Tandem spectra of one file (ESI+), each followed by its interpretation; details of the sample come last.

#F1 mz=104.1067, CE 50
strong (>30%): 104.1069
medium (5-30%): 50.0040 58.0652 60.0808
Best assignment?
Composition C5H14NO+; not identified further. Class: Organonitrogen compounds. Retention time: 400 s.
Fragment ions: 58.0652 C3H8N+ loss of C2H6O | 60.0808 C3H10N+ loss of C2H4O | 104.1069 C5H14NO+ (precursor)

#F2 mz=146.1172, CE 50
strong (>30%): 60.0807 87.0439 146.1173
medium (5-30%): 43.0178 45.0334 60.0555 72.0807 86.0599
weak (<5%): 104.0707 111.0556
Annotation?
Composition C7H16NO2+; not identified further. Retention time: 400 s.
Fragment ions: 43.0178 C2H3O+ | 45.0334 C2H5O+ | 60.0807 C3H10N+ loss of C4H6O2 | 72.0807 C4H10N+ loss of C3H6O2 | 86.0599 C4H8NO+ loss of C3H8O | 87.0439 C4H7O2+ loss of C3H9N | 146.1173 C7H16NO2+ (precursor)

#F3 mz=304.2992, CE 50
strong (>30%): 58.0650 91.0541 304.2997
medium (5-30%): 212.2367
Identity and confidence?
Benzododecinium, CCCCCCCCCCCC[N+](C)(C)Cc1ccccc1 or a close isomer (C21H38N, [M]+). Retention time: 401 s.
Fragment ions: 58.0650 C3H8N+ | 91.0541 C7H7+ | 212.2367 C14H30N+ loss of C7H8 | 304.2997 C21H38N+ (precursor)
Structure candidates for C21H38N [M]+, most likely first: Benzododecinium, CCCCCCCCCCCC[N+](C)(C)Cc1ccccc1, p=97% | not listed, p=3%

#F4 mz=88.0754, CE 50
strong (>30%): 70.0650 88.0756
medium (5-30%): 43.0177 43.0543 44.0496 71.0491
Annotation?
Composition C4H10NO+; not identified further. Retention time: 401 s.
Fragment ions: 43.0177 C2H3O+ loss of C2H7N | 43.0543 C3H7+ loss of CH3NO | 44.0496 C2H6N+ loss of C2H4O | 70.0650 C4H8N+ loss of H2O | 71.0491 C4H7O+ loss of NH3 | 88.0756 C4H10NO+ (precursor)

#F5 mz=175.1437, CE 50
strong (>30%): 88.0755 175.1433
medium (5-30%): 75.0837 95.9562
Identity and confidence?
Composition C8H19N2O2+; not identified further. Retention time: 401 s.
Fragment ions: 88.0755 C4H10NO+ loss of C4H9NO | 175.1433 C8H19N2O2+ (precursor)

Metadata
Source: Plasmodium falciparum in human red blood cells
Mass spectrometer: Thermo Orbitrap Exploris 240
Run details: time: 12 h; health: infected; material: red blood cells; dose: 41 µM; strain: PfD7-GFP; chromatography: HILIC; Atlantis Premier BEH Z-HILIC (100 x 2.1mm, 1.7um)
Data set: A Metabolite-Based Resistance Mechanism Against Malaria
